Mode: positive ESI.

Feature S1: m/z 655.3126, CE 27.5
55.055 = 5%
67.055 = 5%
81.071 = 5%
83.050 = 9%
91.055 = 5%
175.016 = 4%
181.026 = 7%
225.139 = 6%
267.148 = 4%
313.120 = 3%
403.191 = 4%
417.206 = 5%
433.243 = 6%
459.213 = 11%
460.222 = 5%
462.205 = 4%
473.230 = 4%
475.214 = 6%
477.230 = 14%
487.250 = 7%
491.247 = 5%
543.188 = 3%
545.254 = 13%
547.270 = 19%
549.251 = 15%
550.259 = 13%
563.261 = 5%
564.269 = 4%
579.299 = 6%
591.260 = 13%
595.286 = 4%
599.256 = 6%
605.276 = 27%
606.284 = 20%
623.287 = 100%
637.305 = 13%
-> Fragment formulas: 623.287 C36H39N4O6+, 605.276 C36H37N4O5+, 549.251 C33H33N4O4+. Likely formula C37H42N4O7 ([M+H]+, ion C37H43N4O7+).
Possible structures for C37H42N4O7 [M+H]+ (probability): C=Cc1c(C)c2cc3[nH]c(cc4nc(c(CC(=O)OC)c5nc(cc1[nH]2)C(C)=C5C(=O)OC)C(CCC(=O)OC)C4C)c(C)c3CCO (7%); CCC1=C2C=C3N=C(C(CC(=O)OC)=C4NC(=CC5=NC(=CC(=N2)C1=CO)C(CC)=C5C)C(C)C4CCC(=O)OC)C(C(=O)OC)=C3C (5%); none of these (88%)

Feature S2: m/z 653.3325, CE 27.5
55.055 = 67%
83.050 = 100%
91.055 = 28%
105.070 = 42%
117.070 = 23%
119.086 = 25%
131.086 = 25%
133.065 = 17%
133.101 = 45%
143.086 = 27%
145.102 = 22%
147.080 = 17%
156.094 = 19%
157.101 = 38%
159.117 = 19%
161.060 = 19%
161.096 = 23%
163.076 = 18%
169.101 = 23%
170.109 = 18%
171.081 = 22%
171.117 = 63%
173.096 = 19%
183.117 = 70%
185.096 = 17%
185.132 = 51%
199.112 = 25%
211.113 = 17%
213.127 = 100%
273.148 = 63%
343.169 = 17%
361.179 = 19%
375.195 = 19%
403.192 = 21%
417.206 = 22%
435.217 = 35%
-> Ion formula C37H49O10+; adduct and structure open.

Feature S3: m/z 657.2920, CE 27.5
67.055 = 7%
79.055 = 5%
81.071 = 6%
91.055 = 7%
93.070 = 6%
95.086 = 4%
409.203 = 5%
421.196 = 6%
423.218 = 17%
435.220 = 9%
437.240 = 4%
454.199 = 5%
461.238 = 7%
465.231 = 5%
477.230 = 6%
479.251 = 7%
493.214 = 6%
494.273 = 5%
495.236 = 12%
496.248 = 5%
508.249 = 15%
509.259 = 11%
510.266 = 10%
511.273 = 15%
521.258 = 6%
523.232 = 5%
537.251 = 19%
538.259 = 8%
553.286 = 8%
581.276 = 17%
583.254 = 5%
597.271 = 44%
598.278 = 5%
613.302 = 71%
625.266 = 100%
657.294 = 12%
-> Likely formula C36H40N4O8 ([M+H]+, ion C36H41N4O8+).

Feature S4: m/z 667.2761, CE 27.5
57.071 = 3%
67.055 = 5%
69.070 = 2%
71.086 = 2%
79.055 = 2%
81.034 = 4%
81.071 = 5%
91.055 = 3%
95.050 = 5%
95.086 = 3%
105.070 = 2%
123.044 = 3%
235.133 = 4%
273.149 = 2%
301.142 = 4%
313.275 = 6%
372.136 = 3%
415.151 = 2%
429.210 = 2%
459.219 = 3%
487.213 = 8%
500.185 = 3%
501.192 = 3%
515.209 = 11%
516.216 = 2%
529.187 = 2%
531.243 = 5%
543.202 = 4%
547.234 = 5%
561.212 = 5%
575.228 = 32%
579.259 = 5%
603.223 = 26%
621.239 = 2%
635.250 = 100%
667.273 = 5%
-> Fragment formulas: 635.250 C36H35N4O7+, 235.133 C14H19O3+, 95.050 C6H7O+, 81.071 C6H9+, 67.055 C5H7+. Likely formula C37H38N4O8 ([M+H]+, ion C37H39N4O8+).

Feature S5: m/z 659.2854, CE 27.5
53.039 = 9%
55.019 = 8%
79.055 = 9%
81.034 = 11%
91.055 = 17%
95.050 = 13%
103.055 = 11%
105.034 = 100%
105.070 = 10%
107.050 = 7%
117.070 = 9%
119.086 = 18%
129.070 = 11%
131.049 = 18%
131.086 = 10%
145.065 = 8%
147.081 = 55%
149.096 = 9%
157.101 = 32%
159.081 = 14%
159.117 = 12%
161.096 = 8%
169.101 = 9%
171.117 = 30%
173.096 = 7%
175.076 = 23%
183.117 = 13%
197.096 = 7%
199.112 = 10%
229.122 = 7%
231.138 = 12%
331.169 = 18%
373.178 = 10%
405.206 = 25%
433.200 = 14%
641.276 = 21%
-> Main product ions: 157.101 C12H13+, 147.081 C10H11O+, 105.034 C7H5O+. Best ion formula, uncertain: C38H43O10+.

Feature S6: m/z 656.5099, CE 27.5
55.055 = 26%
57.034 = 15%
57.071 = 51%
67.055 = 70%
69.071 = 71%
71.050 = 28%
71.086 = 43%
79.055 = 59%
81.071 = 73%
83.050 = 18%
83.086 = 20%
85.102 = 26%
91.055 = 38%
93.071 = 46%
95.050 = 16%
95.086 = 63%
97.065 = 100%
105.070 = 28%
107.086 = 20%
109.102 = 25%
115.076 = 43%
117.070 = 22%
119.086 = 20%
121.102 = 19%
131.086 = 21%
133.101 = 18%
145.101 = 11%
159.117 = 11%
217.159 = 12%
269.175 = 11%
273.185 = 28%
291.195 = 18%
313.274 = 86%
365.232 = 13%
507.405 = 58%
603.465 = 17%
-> Assigned ions: 313.274 C19H37O3+, 97.065 C6H9O+. Likely formula C37H66O8 ([M+NH4]+, ion C37H70NO8+). Likely class: Fatty Acyls.
Possible structures for C37H66O8 [M+NH4]+ (probability): CCCCCCCCCCCCCCCC(=O)OCC(O)COC(=O)CC=CCC1C(O)CC(O)C1C=CC(O)CCCCC (8%); Bullatalicin, CCCCCCCCCCC(O)C1CCC(C(O)CCC(O)C2CCC(CCCCCCCC(O)CC3=CC(C)OC3=O)O2)O1 (4%); none of these (88%)

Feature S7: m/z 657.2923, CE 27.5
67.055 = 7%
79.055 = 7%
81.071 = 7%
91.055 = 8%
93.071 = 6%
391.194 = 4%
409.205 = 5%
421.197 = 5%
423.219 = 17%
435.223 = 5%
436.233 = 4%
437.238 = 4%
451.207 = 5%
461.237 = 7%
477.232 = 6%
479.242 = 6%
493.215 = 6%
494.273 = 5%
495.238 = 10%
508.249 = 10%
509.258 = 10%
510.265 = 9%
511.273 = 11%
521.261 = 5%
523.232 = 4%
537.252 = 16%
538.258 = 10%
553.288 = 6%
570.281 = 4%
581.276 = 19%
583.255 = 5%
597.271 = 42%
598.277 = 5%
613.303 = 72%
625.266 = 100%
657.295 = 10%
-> Fragment formulas: 625.266 C35H37N4O7+, 613.303 C35H41N4O6+, 597.271 C34H37N4O6+, 581.276 C34H37N4O5+. Likely formula C36H40N4O8 ([M+H]+, ion C36H41N4O8+). Likely class: Tetrapyrroles and derivatives.

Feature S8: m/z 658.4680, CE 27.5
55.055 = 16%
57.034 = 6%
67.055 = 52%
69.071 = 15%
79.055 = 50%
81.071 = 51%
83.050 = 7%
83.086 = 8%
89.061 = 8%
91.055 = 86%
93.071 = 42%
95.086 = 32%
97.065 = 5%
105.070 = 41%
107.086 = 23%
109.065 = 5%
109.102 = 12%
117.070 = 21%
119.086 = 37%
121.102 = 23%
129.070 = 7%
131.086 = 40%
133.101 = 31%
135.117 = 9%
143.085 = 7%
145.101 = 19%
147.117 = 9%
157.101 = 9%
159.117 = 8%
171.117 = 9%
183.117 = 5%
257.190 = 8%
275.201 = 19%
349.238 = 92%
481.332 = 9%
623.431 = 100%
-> Main product ions: 623.431 C39H59O6+, 349.238 C21H33O4+, 91.055 C7H7+, 81.071 C6H9+, 79.055 C6H7+, 67.055 C5H7+. Likely formula C39H60O7 ([M+NH4]+, ion C39H64NO7+).
Possible structures for C39H60O7 [M+NH4]+ (probability): CCC=CCC1C(=O)C=CC1CCCCCCCC(=O)OCC(CO)OC(=O)CCCCCCCC1C=CC(=O)C1CC=CCC (in silico) (8%); CCC=CCC1C(=O)C=CC1CCCCCCCC(=O)OCC(O)COC(=O)CCCCCCCC1C=CC(=O)C1CC=CCC (in silico) (3%); none of these (89%)

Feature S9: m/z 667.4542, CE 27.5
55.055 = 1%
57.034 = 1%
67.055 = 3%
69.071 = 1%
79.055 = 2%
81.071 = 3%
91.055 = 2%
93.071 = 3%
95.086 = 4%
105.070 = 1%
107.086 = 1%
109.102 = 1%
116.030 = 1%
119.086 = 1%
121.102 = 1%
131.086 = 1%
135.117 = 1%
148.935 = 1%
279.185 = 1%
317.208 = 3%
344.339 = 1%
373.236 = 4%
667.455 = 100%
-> Main product ions: 373.236 C21H34NaO4+, 95.086 C7H11+. Likely formula C39H64O7 ([M+Na]+, ion C39H64NaO7+).
Possible structures for C39H64O7 [M+Na]+ (probability): DG(9D3/9D3/0:0), CCCc1oc(CCCCCCCCC(=O)OCC(CO)OC(=O)CCCCCCCCc2oc(CCC)c(C)c2C)c(C)c1C (41%); CCCCCCc1ccc(CCCCCCCC(=O)OCC(O)COC(=O)CCCCCCCc2ccc(CCCCCC)o2)o1 (7%); CCCc1oc(CCCCCCCCC(=O)OCC(O)COC(=O)CCCCCCCCc2oc(CCC)c(C)c2C)c(C)c1C (in silico) (4%); none of these (48%)

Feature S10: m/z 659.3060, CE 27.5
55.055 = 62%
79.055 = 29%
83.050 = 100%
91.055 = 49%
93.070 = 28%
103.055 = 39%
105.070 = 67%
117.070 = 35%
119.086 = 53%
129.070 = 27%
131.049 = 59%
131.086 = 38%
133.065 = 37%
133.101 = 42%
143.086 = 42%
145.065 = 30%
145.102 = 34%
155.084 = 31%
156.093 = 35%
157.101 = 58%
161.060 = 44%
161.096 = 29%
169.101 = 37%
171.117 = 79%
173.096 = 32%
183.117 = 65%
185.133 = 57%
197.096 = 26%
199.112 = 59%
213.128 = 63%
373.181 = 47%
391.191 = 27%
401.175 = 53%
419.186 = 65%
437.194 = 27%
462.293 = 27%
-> Main product ions: 171.117 C13H15+, 83.050 C5H7O+. Likely formula C35H46O12 ([M+H]+, ion C35H47O12+).

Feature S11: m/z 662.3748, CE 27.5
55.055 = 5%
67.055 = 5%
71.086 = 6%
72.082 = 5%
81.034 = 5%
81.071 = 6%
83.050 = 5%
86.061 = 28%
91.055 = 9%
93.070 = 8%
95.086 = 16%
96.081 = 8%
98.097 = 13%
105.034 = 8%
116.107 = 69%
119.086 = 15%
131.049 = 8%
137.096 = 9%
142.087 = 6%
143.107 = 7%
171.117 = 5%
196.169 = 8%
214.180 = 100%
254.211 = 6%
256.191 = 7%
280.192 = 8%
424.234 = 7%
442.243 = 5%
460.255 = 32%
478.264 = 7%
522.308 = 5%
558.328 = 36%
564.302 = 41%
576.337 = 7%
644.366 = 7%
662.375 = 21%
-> Fragment formulas: 214.180 C12H24NO2+, 116.107 C6H14NO+. Level 4: C32H56NO13+.

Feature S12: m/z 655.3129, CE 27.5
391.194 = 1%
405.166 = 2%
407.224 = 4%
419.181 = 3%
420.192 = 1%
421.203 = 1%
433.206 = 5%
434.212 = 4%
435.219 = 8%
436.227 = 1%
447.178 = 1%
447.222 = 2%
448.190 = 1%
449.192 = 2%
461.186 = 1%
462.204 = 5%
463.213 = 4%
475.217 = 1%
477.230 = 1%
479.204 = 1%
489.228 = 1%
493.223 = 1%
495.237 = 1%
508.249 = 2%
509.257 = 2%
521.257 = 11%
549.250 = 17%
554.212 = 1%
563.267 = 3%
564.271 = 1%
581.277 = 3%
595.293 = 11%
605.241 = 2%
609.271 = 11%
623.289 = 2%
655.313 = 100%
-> Fragment formulas: 609.271 C35H37N4O6+, 595.293 C35H39N4O5+, 549.250 C33H33N4O4+. Likely formula C37H42N4O7 ([M+H]+, ion C37H43N4O7+).

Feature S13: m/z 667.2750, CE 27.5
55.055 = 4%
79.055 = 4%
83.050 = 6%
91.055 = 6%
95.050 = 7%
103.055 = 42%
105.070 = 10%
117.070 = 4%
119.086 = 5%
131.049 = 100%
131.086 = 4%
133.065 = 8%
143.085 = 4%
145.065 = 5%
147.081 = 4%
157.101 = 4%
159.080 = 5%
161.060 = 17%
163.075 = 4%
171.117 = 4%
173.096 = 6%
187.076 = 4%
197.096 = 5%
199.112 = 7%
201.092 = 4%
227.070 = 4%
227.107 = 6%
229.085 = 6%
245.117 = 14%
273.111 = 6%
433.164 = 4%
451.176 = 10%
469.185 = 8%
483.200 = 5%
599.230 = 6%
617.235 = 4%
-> Fragment formulas: 161.060 C10H9O2+, 131.049 C9H7O+, 103.055 C8H7+. Likely formula C36H42O12 ([M+H]+, ion C36H43O12+).

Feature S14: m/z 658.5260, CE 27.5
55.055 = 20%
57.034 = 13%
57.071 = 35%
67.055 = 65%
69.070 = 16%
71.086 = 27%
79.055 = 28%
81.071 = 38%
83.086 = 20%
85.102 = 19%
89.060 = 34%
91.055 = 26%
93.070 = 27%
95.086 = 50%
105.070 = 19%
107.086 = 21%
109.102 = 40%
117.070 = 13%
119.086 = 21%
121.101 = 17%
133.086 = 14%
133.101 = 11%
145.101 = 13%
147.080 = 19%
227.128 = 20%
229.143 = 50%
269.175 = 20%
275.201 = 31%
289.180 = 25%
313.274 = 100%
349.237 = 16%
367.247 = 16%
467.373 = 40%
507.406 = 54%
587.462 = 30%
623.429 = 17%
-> Assigned ions: 313.274 C19H37O3+, 229.143 C12H21O4+, 95.086 C7H11+, 67.055 C5H7+. Likely formula C37H68O8 ([M+NH4]+, ion C37H72NO8+).

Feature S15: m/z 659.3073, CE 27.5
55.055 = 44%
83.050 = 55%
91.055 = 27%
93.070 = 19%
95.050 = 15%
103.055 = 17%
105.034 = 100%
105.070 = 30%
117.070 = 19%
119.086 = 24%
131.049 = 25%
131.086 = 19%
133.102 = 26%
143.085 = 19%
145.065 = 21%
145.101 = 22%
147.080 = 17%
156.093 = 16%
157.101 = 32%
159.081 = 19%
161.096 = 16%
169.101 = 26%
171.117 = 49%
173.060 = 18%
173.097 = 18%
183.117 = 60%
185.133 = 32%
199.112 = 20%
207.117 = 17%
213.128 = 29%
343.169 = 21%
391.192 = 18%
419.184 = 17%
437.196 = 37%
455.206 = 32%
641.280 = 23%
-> Main product ions: 183.117 C14H15+, 171.117 C13H15+, 105.034 C7H5O+, 83.050 C5H7O+. Likely formula C35H46O12 ([M+H]+, ion C35H47O12+).

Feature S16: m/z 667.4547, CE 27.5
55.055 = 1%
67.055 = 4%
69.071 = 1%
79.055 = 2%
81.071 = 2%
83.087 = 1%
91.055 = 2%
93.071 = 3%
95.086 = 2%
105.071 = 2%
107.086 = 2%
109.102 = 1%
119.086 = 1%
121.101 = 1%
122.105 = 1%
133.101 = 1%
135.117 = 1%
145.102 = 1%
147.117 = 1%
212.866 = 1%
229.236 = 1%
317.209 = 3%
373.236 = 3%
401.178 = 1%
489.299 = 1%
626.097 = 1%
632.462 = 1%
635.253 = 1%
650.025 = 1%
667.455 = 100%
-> Main product ions: 373.236 C21H34NaO4+, 317.209 C18H30NaO3+, 93.071 C7H9+, 67.055 C5H7+. Likely formula C39H64O7 ([M+Na]+, ion C39H64NaO7+).
Possible structures for C39H64O7 [M+Na]+ (probability): DG(9D3/9D3/0:0), CCCc1oc(CCCCCCCCC(=O)OCC(CO)OC(=O)CCCCCCCCc2oc(CCC)c(C)c2C)c(C)c1C (41%); CCCCCCc1ccc(CCCCCCCC(=O)OCC(O)COC(=O)CCCCCCCc2ccc(CCCCCC)o2)o1 (7%); CCCc1oc(CCCCCCCCC(=O)OCC(O)COC(=O)CCCCCCCCc2oc(CCC)c(C)c2C)c(C)c1C (in silico) (4%); none of these (48%)

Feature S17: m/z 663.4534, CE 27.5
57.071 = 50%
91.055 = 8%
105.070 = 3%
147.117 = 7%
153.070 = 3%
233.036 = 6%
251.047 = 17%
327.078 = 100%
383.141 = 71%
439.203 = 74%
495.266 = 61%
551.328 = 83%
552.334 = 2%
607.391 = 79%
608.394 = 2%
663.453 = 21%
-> The precursor loses C4H8 (butene) to 607.391. C42H63O4P, [M+H]+: Tris(2,4-di-tert-butylphenyl)phosphate or an isomer (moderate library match). CC(C)(C)c1ccc(OP(=O)(Oc2ccc(C(C)(C)C)cc2C(C)(C)C)Oc2ccc(C(C)(C)C)cc2C(C)(C)C)c(C(C)(C)C)c1. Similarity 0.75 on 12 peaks.

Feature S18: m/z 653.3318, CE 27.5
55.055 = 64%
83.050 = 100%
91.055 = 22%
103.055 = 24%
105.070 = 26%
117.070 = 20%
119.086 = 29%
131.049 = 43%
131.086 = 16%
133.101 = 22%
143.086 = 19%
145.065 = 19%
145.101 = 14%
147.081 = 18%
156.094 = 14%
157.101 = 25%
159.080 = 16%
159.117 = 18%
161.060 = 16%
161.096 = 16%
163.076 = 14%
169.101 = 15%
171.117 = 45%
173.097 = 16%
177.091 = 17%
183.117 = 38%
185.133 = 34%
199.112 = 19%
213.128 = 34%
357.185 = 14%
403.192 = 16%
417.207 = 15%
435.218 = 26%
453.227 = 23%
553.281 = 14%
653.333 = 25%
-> Peaks explained: 171.117 C13H15+, 131.049 C9H7O+, 83.050 C5H7O+, 55.055 C4H7+. Ion formula C37H49O10+; adduct and structure open.

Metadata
Organism listed for the study: Melia azedarach
Instrument: Q Exactive
Study: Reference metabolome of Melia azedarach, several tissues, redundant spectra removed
